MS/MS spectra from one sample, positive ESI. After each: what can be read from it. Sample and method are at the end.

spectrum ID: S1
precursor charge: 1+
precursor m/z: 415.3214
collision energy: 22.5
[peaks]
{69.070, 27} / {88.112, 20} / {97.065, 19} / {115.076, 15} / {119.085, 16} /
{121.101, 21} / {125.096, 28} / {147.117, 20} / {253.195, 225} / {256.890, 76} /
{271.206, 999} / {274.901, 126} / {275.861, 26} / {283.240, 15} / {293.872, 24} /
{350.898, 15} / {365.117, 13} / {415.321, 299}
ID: Formula C27H42O3, ion [M+H]+. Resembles diosgenin (CC1CCC2(OC1)OC1CC3C4CC=C5CC(O)CCC5(C)C4CCC3(C)C1C2C) but not peak for peak; possibly an isomer. Compound class: Lipids and lipid-like molecules > Prenol lipids. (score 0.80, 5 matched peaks). Retention time: 3.5 min.
Peak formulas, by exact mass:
415.321 precursor
271.206 C19H27O+
253.195 C19H25+
147.117 C11H15+
121.101 C9H13+
119.085 C9H11+

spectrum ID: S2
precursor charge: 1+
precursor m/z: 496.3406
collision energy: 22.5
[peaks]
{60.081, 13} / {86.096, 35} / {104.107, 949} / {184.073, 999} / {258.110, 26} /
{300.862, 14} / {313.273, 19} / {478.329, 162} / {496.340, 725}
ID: lysophosphatidylcholine; LPC 16:0; C24H50NO7P; [M+H]+. The spectrum gives chain length, not branching or attachment site. Retention time: 2.0 min.
Peak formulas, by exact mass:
496.340 precursor
478.329 C24H49NO6P+
184.073 C5H15NO4P+
104.107 C5H14NO+

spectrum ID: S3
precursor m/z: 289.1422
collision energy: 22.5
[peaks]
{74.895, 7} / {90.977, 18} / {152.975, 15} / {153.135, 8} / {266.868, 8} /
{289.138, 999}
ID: No annotation. Retention time: 0.8 min.

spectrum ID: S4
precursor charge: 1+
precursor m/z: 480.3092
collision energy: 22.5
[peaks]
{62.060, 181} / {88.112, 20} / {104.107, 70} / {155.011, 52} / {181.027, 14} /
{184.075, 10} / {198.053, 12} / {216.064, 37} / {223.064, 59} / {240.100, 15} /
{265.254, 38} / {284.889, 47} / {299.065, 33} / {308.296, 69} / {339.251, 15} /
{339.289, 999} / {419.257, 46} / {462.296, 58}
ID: Level 3: LPE 18:1 | C23H46NO7P | [M+H]+. Retention time: 2.2 min.
Peak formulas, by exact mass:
462.296 C23H45NO6P+
419.257 C21H40O6P+
339.289 C21H39O3+
308.296 C20H38NO+
155.011 C3H8O5P+
62.060 C2H8NO+

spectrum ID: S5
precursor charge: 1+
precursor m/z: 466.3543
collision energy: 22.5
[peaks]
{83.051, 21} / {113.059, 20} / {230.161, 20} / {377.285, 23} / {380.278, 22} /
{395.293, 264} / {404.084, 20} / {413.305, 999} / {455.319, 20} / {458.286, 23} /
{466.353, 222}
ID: Ion C27H48NO5+, likely [M+NH4]+ of C27H44O5; structure open. Class: Steroids and steroid derivatives. Retention time: 1.2 min.
Candidates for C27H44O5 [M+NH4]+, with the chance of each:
7beta,12alpha-Dihydroxy-3-oxo-5beta-cholestan-26-oic acid, CC(CCCC(C)C1CCC2C3C(O)CC4CC(=O)CCC4(C)C3CC(O)C12C)C(=O)O, p=0.14
other, p=0.86
Peak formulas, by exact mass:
466.353 precursor
413.305 C27H41O3+
395.293 C27H39O2+

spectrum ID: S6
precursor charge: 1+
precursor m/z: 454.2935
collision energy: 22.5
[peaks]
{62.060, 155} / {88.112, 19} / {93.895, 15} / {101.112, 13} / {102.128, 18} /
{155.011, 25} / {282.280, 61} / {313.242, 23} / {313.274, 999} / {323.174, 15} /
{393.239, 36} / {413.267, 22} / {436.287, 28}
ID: Lipid: LPE 16:0 (C21H44NO7P, [M+H]+). Branching and the place of the chain on the backbone are not determined. Retention time: 2.1 min.
Peak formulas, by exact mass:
313.274 C19H37O3+
282.280 C18H36NO+
62.060 C2H8NO+

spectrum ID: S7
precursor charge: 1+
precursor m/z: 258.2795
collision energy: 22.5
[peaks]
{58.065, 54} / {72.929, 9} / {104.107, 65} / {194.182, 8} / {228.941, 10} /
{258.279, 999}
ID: The ion is C16H36NO+. Retention time: 1.4 min.
Peak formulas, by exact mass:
258.279 precursor
104.107 C5H14NO+
58.065 C3H8N+

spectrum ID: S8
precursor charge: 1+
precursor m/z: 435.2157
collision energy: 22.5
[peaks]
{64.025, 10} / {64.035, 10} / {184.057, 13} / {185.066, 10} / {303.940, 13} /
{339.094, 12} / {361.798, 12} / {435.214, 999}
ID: No annotation. Retention time: 1.0 min.

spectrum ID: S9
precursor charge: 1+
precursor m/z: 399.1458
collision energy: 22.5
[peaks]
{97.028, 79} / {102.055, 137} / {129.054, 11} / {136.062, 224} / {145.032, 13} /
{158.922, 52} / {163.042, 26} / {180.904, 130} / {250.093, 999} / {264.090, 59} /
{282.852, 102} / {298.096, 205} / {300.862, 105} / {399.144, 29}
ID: [M]+, C15H23N6O5S, C[S+](CCC(N)C(=O)O)CC1OC(n2cnc3c(N)ncnc32)C(O)C1O, S-adenosyl-L-methionine [level 2]. (Nucleosides, nucleotides, and analogues / 5-deoxyribonucleosides). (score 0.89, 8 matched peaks). Retention time: 1.1 min.
Peak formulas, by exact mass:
399.144 precursor
298.096 C11H16N5O3S+
250.093 C10H12N5O3+ (piece *CC1OC(n2cnc3c(N)ncnc32)C(O)C1O)
163.042 C6H11O3S+
145.032 C6H9O2S+
136.062 C5H6N5+ protonated adenine
102.055 C4H8NO2+ (piece *CCC(N)C(=O)O)
97.028 C5H5O2+

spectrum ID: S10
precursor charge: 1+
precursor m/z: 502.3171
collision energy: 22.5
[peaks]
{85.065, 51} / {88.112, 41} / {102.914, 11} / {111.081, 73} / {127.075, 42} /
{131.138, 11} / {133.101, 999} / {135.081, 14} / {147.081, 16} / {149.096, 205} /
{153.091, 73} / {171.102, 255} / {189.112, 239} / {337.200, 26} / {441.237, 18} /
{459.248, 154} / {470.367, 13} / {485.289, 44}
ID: Level 3: C29H40O6 | [M+NH4]+ | CCCC1OC(c2ccc(CCC)cc2)OC2C(C(O)CO)OC(c3ccc(CCC)cc3)OC12 or isomer. Belongs to Benzenoids > Benzene and substituted derivatives. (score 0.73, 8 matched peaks). Retention time: 2.2 min.
Peak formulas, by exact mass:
485.289 C29H41O6+
189.112 C9H17O4+
171.102 C9H15O3+
153.091 C9H13O2+
149.096 C10H13O+
147.081 C10H11O+
133.101 C10H13+
85.065 C5H9O+

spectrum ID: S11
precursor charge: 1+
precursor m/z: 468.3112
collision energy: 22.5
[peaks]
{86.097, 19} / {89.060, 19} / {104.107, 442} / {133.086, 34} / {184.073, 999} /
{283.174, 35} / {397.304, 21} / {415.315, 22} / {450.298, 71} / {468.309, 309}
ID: lysophosphatidylcholine; LPC 14:0; C22H46NO7P; [M+H]+. The spectrum gives chain length, not branching or attachment site. Retention time: 1.3 min.
Peak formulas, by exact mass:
468.309 precursor
450.298 C22H45NO6P+
184.073 C5H15NO4P+
104.107 C5H14NO+

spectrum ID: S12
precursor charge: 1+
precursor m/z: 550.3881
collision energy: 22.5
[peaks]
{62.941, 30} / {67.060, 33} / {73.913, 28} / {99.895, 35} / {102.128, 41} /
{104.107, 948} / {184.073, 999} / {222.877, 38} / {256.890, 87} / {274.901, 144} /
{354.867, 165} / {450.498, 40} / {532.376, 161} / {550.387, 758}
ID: Level 3: LPC 20:1 | C28H56NO7P | [M+H]+. The chain is known only by its carbons and double bonds. Retention time: 2.9 min.
Peak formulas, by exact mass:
550.387 precursor
532.376 C28H55NO6P+
184.073 C5H15NO4P+
104.107 C5H14NO+
102.128 C6H16N+

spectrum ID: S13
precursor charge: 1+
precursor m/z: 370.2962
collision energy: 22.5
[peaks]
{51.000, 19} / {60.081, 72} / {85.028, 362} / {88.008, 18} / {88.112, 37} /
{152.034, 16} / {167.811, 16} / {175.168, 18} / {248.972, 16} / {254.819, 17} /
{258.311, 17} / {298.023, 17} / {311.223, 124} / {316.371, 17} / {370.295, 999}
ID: acylcarnitine; CAR 14:1; C21H39NO4; [M+H]+. Retention time: 1.0 min.
Peak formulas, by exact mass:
370.295 precursor
311.223 C18H31O4+
175.168 C10H23O2+
88.112 C5H14N+
85.028 C4H5O2+
60.081 C3H10N+

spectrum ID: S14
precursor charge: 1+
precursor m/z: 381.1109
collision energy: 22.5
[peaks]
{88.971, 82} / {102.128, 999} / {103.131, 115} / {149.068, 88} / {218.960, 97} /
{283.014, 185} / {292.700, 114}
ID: No annotation. Retention time: 1.2 min.

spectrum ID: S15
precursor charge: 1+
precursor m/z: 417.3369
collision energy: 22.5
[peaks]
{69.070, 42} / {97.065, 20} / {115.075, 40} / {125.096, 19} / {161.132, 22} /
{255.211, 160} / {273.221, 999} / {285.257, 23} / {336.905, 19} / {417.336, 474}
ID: Putatively Tigogenin (C27H44O3, [M+H]+): CC1CCC2(OC1)OC1CC3C4CCC5CC(O)CCC5(C)C4CCC3(C)C1C2C No standard was run, so an isomer is possible. Class: Lipids and lipid-like molecules / Prenol lipids. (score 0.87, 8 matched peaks). Retention time: 4.0 min.
Peak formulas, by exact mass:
417.336 precursor
285.257 C21H33+
273.221 C19H29O+
255.211 C19H27+
161.132 C12H17+
125.096 C8H13O+
115.075 C6H11O2+
97.065 C6H9O+
69.070 C5H9+

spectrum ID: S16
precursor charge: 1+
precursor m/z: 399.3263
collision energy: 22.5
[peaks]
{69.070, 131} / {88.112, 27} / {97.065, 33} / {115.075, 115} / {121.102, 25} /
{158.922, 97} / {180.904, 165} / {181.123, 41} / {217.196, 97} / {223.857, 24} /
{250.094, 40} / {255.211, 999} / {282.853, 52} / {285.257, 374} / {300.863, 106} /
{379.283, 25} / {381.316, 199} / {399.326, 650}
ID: The ion is C27H43O2+. Retention time: 3.9 min.
Peak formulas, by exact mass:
399.326 precursor
381.316 C27H41O+
285.257 C21H33+
255.211 C19H27+
217.196 C16H25+
181.123 C11H17O2+
115.075 C6H11O2+
69.070 C5H9+

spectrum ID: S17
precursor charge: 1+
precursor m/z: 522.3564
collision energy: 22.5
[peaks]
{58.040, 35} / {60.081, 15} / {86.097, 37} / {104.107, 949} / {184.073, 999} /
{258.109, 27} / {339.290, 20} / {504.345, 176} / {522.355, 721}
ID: Level 3: LPC 18:1 | C26H52NO7P | [M+H]+. Double-bond position and branching are not determined. Retention time: 2.1 min.
Peak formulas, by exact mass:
522.355 precursor
504.345 C26H51NO6P+
184.073 C5H15NO4P+
104.107 C5H14NO+

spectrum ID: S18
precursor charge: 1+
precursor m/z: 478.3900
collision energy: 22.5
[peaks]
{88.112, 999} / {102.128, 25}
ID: The ion is C29H52NO4+. Retention time: 4.4 min.
Peak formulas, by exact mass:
88.112 C5H14N+

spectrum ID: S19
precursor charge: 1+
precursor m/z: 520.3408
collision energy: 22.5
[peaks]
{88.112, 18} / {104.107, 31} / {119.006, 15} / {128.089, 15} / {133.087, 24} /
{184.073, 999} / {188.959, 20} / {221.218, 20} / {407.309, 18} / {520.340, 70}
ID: [M+H]+ of LPC 18:2, C26H50NO7P (rule-based lipid annotation). Retention time: 1.5 min.
Peak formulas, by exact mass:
520.340 precursor
184.073 C5H15NO4P+

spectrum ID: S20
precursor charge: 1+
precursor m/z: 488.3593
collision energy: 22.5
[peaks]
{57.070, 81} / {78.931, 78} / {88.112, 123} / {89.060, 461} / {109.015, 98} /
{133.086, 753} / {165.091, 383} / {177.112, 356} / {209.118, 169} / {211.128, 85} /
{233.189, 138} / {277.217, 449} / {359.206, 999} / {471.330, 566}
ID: The ion is C26H50NO7+. Class: Benzene and substituted derivatives. Retention time: 1.4 min.
Peak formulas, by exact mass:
471.330 C26H47O7+
359.206 C18H31O7+
233.189 C16H25O+
209.118 C12H17O3+
165.091 C10H13O2+
57.070 C4H9+

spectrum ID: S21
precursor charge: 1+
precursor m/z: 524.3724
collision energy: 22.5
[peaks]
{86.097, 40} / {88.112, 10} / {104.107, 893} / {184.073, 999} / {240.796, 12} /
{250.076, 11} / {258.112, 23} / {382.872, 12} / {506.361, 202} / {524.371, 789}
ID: Level 3: LPC 18:0 | C26H54NO7P | [M+H]+. Retention time: 2.9 min.
Peak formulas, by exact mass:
524.371 precursor
506.361 C26H53NO6P+
184.073 C5H15NO4P+
104.107 C5H14NO+

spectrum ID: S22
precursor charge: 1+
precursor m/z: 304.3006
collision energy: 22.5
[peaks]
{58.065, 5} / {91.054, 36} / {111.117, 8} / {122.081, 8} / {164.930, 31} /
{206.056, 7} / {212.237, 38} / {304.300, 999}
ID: The ion is C21H38N+. Class: Benzene and substituted derivatives. Retention time: 1.1 min.
Peak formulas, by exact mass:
304.300 precursor
212.237 C14H30N+
111.117 C8H15+
91.054 C7H7+
58.065 C3H8N+

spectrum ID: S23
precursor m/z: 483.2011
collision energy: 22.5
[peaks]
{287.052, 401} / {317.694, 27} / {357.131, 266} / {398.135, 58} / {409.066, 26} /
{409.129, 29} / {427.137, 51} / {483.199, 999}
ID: No confident match or formula. Retention time: 0.8 min.

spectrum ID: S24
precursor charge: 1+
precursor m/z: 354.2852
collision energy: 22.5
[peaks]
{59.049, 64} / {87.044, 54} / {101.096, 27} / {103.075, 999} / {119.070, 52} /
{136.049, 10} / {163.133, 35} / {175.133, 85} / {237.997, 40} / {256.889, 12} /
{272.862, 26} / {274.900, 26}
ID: Ion C17H40NO6+, likely [M+NH4]+ of C17H36O6; structure open. Class: Organooxygen compounds. Retention time: 1.9 min.
Candidates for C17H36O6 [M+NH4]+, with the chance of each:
CCCCOCCOCCOCOCCOCCOCCCC, p=0.28
other, p=0.72
Peak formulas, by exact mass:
175.133 C9H19O3+
119.070 C5H11O3+
103.075 C5H11O2+
87.044 C4H7O2+
59.049 C3H7O+

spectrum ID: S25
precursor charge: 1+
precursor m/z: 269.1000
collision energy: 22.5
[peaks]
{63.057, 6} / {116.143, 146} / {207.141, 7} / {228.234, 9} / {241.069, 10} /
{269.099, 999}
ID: No annotation. Retention time: 2.6 min.

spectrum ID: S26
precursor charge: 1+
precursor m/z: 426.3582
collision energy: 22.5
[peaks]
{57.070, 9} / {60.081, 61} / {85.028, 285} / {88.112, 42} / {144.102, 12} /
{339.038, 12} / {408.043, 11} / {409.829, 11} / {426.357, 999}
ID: The ion is C25H48NO4+. Class: Fatty Acyls. Retention time: 1.9 min.
Peak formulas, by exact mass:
426.357 precursor
144.102 C7H14NO2+
88.112 C5H14N+
85.028 C4H5O2+
60.081 C3H10N+

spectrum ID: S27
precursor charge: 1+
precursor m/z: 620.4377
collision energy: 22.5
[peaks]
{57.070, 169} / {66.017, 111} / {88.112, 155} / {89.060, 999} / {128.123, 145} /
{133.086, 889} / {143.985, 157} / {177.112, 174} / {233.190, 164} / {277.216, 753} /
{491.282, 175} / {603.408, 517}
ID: The ion is C32H62NO10+. Class: Benzene and substituted derivatives. Retention time: 1.4 min.
Peak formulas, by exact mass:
603.408 C32H59O10+
277.216 C18H29O2+
233.190 C16H25O+
177.112 C8H17O4+
133.086 C6H13O3+
89.060 C4H9O2+
57.070 C4H9+

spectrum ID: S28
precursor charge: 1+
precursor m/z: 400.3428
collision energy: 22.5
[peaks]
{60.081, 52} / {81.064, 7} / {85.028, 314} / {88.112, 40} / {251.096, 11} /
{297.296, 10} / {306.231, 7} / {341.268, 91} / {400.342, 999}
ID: CAR 16:0, C23H45NO4, [M+H]+; acylcarnitine by its class-specific fragments. Retention time: 1.8 min.
Peak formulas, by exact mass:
400.342 precursor
341.268 C20H37O4+
88.112 C5H14N+
85.028 C4H5O2+
60.081 C3H10N+

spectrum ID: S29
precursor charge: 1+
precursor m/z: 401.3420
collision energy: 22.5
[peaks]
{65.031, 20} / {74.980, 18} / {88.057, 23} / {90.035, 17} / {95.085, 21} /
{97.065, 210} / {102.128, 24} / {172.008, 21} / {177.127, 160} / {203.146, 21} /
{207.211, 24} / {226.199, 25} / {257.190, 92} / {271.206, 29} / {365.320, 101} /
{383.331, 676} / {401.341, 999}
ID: The ion is C27H45O2+. Class: Steroids and steroid derivatives. Retention time: 4.3 min.
Peak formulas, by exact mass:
401.341 precursor
383.331 C27H43O+
365.320 C27H41+
271.206 C19H27O+
257.190 C18H25O+
177.127 C12H17O+
97.065 C6H9O+

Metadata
Sample origin: Homo sapiens
Instrument: Thermo Q Exactive Orbitrap
Material: HepG2 cells
Method: Reversed phase; Acquity CSH C18 (100 x 2.1mm, 1.7um)
Treatment: untreated control
Time: 24 h
Strain: HepG2
Sample: variable: Control
Title: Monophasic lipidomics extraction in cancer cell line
